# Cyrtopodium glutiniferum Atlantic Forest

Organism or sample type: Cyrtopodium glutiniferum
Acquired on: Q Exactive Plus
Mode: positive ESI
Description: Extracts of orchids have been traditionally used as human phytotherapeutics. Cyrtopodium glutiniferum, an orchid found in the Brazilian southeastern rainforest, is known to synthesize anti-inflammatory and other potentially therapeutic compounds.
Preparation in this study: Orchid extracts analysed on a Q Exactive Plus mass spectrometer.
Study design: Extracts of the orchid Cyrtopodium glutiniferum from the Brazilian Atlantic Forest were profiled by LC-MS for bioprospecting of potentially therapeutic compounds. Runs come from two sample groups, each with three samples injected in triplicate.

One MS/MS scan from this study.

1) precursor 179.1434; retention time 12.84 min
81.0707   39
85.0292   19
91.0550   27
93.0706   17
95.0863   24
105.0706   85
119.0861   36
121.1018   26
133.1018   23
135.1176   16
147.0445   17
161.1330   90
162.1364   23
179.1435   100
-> Composition C12H19O+; not identified further. Confidence 1.00.
Annotated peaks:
  179.1435 precursor
  161.1330 C12H17+ (H2O lost)
  135.1176 C10H15+ (C2H4O lost)
  133.1018 C10H13+ (C2H6O lost)
  121.1018 C9H13+ (C3H6O lost)
  119.0861 C9H11+ (C3H8O lost)
  105.0706 C8H9+ (C4H10O lost)
  95.0863 C7H11+ (C5H8O lost)
  93.0706 C7H9+ (C5H10O lost)
  91.0550 C7H7+ (C5H12O lost)
  81.0707 C6H9+ (C6H10O lost)
